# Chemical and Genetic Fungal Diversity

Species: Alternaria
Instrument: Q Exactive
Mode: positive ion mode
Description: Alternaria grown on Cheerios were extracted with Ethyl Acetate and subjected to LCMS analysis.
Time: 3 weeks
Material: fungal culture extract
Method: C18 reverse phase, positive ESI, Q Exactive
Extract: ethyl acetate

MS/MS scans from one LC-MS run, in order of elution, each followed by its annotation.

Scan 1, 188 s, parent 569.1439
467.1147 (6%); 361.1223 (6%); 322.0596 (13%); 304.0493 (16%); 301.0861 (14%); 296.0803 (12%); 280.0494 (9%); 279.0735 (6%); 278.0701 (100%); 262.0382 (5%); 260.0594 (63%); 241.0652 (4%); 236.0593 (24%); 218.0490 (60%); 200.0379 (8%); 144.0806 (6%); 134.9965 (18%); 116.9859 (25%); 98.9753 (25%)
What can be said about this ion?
Unknown.

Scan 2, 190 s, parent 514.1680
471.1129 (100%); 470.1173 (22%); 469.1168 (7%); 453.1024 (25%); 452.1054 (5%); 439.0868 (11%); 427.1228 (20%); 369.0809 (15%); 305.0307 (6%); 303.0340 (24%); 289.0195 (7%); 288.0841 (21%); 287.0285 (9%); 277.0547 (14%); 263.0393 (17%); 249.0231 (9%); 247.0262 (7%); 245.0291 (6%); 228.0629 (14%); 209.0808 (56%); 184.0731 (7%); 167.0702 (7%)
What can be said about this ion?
Unknown.

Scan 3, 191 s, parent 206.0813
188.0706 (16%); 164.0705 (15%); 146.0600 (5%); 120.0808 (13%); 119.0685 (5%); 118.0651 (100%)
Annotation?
Ion formula C11H12NO3+; adduct and structure open. Estimated probability 1.00.
Peak assignments: 188.0706 = C11H10NO2+ loss of H2O; 164.0705 = C9H10NO2+ loss of C2H2O; 146.0600 = C9H8NO+ loss of C2H4O2; 120.0808 = C8H10N+ loss of C3H2O3; 118.0651 = C8H8N+ loss of C3H4O3

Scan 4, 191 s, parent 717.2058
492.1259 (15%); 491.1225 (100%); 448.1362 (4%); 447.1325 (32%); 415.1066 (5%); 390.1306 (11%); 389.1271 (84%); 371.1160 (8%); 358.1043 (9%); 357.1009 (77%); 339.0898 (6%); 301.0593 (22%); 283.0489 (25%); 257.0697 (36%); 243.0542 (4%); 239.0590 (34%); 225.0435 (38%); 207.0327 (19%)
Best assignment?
No annotation.

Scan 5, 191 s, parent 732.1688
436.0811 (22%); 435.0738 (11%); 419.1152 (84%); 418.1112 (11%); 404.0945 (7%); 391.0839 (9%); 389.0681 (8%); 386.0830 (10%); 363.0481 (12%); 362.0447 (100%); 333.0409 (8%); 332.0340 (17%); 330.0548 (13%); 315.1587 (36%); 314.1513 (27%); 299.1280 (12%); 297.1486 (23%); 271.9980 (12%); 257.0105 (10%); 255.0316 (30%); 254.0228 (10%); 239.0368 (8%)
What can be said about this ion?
Unknown.

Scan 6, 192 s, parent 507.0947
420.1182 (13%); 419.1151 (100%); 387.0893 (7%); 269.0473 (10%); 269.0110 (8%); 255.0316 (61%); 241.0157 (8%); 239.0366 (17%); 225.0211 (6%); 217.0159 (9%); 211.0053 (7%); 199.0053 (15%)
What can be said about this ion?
Unknown.

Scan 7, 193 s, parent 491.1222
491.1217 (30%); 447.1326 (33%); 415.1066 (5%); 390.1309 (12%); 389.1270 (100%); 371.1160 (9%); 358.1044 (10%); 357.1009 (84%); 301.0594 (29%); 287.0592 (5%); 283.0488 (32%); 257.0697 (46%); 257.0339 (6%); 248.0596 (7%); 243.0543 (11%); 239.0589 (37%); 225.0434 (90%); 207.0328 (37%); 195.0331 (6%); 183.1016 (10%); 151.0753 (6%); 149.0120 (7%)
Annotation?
No confident match or formula.

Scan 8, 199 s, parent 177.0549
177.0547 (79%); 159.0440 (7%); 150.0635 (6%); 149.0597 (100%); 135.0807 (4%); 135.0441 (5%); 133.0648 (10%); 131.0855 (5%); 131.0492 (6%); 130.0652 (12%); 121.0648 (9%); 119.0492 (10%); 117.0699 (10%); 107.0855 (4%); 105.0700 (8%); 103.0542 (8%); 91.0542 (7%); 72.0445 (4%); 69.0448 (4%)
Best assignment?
Ion formula C10H9O3+; adduct and structure open. Estimated probability 1.00.
Peak assignments: 177.0547 = C10H9O3+ (precursor); 159.0440 = C10H7O2+ loss of H2O; 149.0597 = C9H9O2+ loss of CO; 135.0441 = C8H7O2+ loss of C2H2O; 133.0648 = C9H9O+ loss of CO2; 131.0492 = C9H7O+ loss of CH2O2; 121.0648 = C8H9O+ loss of C2O2; 119.0492 = C8H7O+ loss of C2H2O2; 105.0700 = C8H9+ loss of C2O3; 103.0542 = C8H7+ loss of C2H2O3; 91.0542 = C7H7+ loss of C3H2O3

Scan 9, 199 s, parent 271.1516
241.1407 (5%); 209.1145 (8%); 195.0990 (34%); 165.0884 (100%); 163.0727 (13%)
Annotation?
Ion formula C12H24NaO5+; adduct and structure open. This ion alone may not settle the call. Estimated probability 0.93.
Peak assignments: 241.1407 = C11H22NaO4+ loss of CH2O; 209.1145 = C10H18NaO3+ loss of C2H6O2; 195.0990 = C9H16NaO3+ loss of C3H8O2; 165.0884 = C8H14NaO2+

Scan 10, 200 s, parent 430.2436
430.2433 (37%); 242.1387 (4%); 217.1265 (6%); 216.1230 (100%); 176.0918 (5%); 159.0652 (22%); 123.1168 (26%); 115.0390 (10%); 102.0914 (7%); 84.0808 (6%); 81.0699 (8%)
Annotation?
Ion formula C21H36NO8+; adduct and structure open. Estimated probability 0.99.
Peak assignments: 430.2433 = C21H36NO8+ (precursor); 242.1387 = C12H20NO4+; 216.1230 = C10H18NO4+; 176.0918 = C7H14NO4+; 159.0652 = C7H11O4+; 123.1168 = C9H15+; 115.0390 = C5H7O3+; 102.0914 = C5H12NO+; 84.0808 = C5H10N+; 81.0699 = C6H9+

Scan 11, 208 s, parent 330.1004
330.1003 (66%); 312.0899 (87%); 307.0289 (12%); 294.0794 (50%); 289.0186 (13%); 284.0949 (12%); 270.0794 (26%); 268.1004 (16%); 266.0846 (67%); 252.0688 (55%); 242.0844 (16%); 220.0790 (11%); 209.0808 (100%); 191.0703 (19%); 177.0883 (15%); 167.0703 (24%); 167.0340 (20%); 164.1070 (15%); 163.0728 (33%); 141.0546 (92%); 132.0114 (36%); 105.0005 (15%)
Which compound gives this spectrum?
Ion C14H20NO6S+, likely [M+H]+ of C14H19NO6S; structure open. Estimated probability 0.93.
Peak assignments: 330.1003 = C14H20NO6S+ (precursor); 312.0899 = C14H18NO5S+ loss of H2O; 294.0794 = C14H16NO4S+ loss of 2 H2O; 284.0949 = C13H18NO4S+ loss of CH2O2; 270.0794 = C12H16NO4S+ loss of C2H4O2; 268.1004 = C13H18NO3S+ loss of CH2O3; 266.0846 = C13H16NO3S+ loss of CH2O2 + H2O; 252.0688 = C12H14NO3S+ loss of C2H6O3; 242.0844 = C11H16NO3S+ loss of C3H4O3; 220.0790 = C12H14NOS+; 209.0808 = C11H13O4+; 191.0703 = C11H11O3+; 167.0703 = C9H11O3+; 167.0340 = C8H7O4+; 164.1070 = C10H14NO+; 141.0546 = C7H9O3+; 132.0114 = C4H6NO2S+; 105.0005 = C3H5O2S+

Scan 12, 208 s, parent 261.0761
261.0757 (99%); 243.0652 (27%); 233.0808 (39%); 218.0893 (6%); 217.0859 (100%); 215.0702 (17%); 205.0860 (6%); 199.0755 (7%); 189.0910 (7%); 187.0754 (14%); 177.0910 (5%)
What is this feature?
Ion C14H13O5+, likely [M+H]+ of C14H12O5; structure open. Estimated probability 0.90.
Peak assignments: 261.0757 = C14H13O5+ (precursor); 243.0652 = C14H11O4+ loss of H2O; 233.0808 = C13H13O4+ loss of CO; 217.0859 = C13H13O3+ loss of CO2; 215.0702 = C13H11O3+ loss of CH2O2; 205.0860 = C12H13O3+ loss of C2O2; 199.0755 = C13H11O2+ loss of CH2O3; 189.0910 = C12H13O2+ loss of C2O3; 187.0754 = C12H11O2+ loss of C2H2O3; 177.0910 = C11H13O2+ loss of C3O3
Ranked candidates: 0.19 1-deoxyrubralactone, COc1cc(O)c2c(=O)oc3c(c2c1)C(C)CC3=O as [M+H]+; 0.07 Alternarienonic acid, COc1cc(O)c(C(=O)O)c(C2=C(C)CC(O)C2=O)c1 as [M+H-H2O]+; 0.74 other

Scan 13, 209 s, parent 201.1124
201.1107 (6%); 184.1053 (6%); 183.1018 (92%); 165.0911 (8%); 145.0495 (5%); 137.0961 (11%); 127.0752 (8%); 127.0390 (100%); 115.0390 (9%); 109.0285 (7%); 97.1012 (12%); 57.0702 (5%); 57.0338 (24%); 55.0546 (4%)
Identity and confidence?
Ion C10H17O4+, likely [M+H]+ of C10H16O4; structure open. Estimated probability 0.95.
Peak assignments: 201.1107 = C10H17O4+ (precursor); 183.1018 = C10H15O3+ loss of H2O; 165.0911 = C10H13O2+ loss of 2 H2O; 145.0495 = C6H9O4+ loss of C4H8; 137.0961 = C9H13O+ loss of CH2O2 + H2O; 127.0752 = C7H11O2+ loss of C3H6O2; 127.0390 = C6H7O3+ loss of C4H10O; 115.0390 = C5H7O3+ loss of C5H10O; 109.0285 = C6H5O2+ loss of C4H12O2; 97.1012 = C7H13+; 57.0702 = C4H9+; 57.0338 = C3H5O+; 55.0546 = C4H7+

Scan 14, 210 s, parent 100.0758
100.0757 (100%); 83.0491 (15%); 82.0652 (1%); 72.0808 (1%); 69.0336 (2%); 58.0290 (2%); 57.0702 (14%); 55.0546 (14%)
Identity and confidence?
Ion formula C5H10NO+; adduct and structure open. Estimated probability 1.00.
Peak assignments: 100.0757 = C5H10NO+ (precursor); 83.0491 = C5H7O+ loss of NH3; 82.0652 = C5H8N+ loss of H2O; 72.0808 = C4H10N+ loss of CO; 69.0336 = C4H5O+ loss of CH5N; 58.0290 = C2H4NO+ loss of C3H6; 57.0702 = C4H9+ loss of HNCO; 55.0546 = C4H7+ loss of CH3NO

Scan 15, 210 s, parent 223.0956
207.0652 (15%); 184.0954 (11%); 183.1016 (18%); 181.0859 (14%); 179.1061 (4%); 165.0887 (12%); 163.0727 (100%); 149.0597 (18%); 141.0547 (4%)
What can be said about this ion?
No annotation.

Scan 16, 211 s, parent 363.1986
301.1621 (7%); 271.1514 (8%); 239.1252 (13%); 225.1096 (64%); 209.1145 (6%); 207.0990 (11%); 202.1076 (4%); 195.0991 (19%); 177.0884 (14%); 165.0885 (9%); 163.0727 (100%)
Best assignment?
Ion C13H27N6O6+, likely [M+H]+ of C13H26N6O6; structure open. Estimated probability 0.94.
Peak assignments: 301.1621 = C11H21N6O4+ loss of C2H6O2; 271.1514 = C10H19N6O3+ loss of C3H8O3; 202.1076 = C9H16NO4+; 195.0991 = C7H11N6O+; 177.0884 = C7H9N6+; 165.0885 = C6H9N6+; 163.0727 = C6H7N6+
Ranked candidates for C13H26N6O6 [M+H]+: 0.47 COCN(CO)c1nc(N(CO)COC)nc(N(COC)COC)n1; 0.21 COCN(COC)c1nc(N(CO)CO)nc(N(COC)COC)n1; 0.03 COCN(CO)c1nc(N(COC)COC)nc(N(CO)C(C)O)n1; 0.29 other

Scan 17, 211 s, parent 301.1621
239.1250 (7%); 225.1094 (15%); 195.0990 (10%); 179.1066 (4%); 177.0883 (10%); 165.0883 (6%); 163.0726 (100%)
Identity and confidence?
Ion C11H21N6O4+, likely [M+H]+ of C11H20N6O4; structure open. Estimated probability 0.94.
Peak assignments: 239.1250 = C9H15N6O2+ loss of C2H6O2; 225.1094 = C8H13N6O2+ loss of C3H8O2; 195.0990 = C7H11N6O+; 165.0883 = C6H9N6+; 163.0726 = C6H7N6+
Ranked candidates: 0.18 COCNc1nc(N(CO)COC)nc(N(CO)COC)n1 as [M+H-H2O]+; 0.07 COCNc1nc(NC(C)=O)nc(N(COC)COC)n1 as [M+H]+; 0.06 COCN(CO)c1nc(NCO)nc(N(COC)COC)n1 as [M+H-H2O]+; 0.04 COCNc1nc(N(C)COC)nc(N(C=O)COC)n1 as [M+H]+; 0.65 other

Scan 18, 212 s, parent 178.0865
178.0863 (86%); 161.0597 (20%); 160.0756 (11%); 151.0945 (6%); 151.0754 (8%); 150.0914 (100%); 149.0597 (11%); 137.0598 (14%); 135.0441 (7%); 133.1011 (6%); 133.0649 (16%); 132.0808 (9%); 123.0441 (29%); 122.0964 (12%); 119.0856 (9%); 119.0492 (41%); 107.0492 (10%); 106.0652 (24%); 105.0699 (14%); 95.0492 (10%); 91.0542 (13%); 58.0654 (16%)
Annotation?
Ion formula C10H12NO2+; adduct and structure open. Estimated probability 1.00.
Peak assignments: 178.0863 = C10H12NO2+ (precursor); 161.0597 = C10H9O2+ loss of NH3; 160.0756 = C10H10NO+ loss of H2O; 151.0754 = C9H11O2+ loss of HCN; 150.0914 = C9H12NO+ loss of CO; 149.0597 = C9H9O2+ loss of CH3N; 137.0598 = C8H9O2+ loss of C2H3N; 135.0441 = C8H7O2+ loss of C2H5N; 133.0649 = C9H9O+ loss of CH3NO; 132.0808 = C9H10N+ loss of CH2O2; 123.0441 = C7H7O2+ loss of C3H5N; 122.0964 = C8H12N+ loss of C2O2; 119.0856 = C9H11+ loss of CHNO2; 119.0492 = C8H7O+ loss of C2H5NO; 107.0492 = C7H7O+ loss of C3H5NO; 106.0652 = C7H8N+ loss of C3H4O2; 105.0699 = C8H9+ loss of C2H3NO2; 95.0492 = C6H7O+ loss of C4H5NO; 91.0542 = C7H7+ loss of C3H5NO2; 58.0654 = C3H8N+

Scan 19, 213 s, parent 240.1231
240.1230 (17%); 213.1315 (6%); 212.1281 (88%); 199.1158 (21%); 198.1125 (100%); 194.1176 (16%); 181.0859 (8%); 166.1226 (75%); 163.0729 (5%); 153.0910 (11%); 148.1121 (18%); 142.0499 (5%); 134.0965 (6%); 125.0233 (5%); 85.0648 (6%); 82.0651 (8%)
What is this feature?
Ion formula C12H18NO4+; adduct and structure open. Estimated probability 0.99.
Peak assignments: 240.1230 = C12H18NO4+ (precursor); 212.1281 = C11H18NO3+ loss of CO; 198.1125 = C10H16NO3+ loss of C2H2O; 194.1176 = C11H16NO2+ loss of CH2O2; 181.0859 = C10H13O3+ loss of C2H5NO; 166.1226 = C10H16NO+ loss of C2H2O3; 153.0910 = C9H13O2+ loss of C3H5NO2; 148.1121 = C10H14N+ loss of C2H4O4; 142.0499 = C6H8NO3+ loss of C6H10O; 134.0965 = C9H12N+; 125.0233 = C6H5O3+; 85.0648 = C5H9O+; 82.0651 = C5H8N+

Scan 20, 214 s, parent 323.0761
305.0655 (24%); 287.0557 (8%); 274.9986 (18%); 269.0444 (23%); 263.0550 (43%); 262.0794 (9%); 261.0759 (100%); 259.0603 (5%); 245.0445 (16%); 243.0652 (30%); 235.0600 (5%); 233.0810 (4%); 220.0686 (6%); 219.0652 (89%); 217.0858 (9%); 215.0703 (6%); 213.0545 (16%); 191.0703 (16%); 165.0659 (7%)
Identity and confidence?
Ion C15H15O8+, likely [M+H]+ of C15H14O8; structure open. Estimated probability 0.99.
Peak assignments: 305.0655 = C15H13O7+ loss of H2O; 287.0557 = C15H11O6+ loss of 2 H2O; 269.0444 = C15H9O5+ loss of 3 H2O; 263.0550 = C13H11O6+ loss of C2H4O2; 261.0759 = C14H13O5+ loss of CH2O3; 259.0603 = C14H11O5+ loss of CH2O2 + H2O; 245.0445 = C13H9O5+ loss of C2H6O3; 243.0652 = C14H11O4+ loss of CH4O4; 235.0600 = C12H11O5+ loss of C3H4O3; 233.0810 = C13H13O4+ loss of C2H2O4; 219.0652 = C12H11O4+; 217.0858 = C13H13O3+; 215.0703 = C13H11O3+; 213.0545 = C13H9O3+; 191.0703 = C11H11O3+
Ranked candidates for C15H14O8 [M+H]+: 0.32 COc1cc(O)c(C(=O)O)c(C2=CC(=O)OC2(C)CC(=O)O)c1; 0.08 COc1cc(O)c2c(c1)C1(CC(=O)O)OC(=O)CC1(C)OC2=O; 0.06 COc1cc(O)c2c(c1)C(=CC(=O)O)C(C)(CC(=O)O)OC2=O; 0.54 other
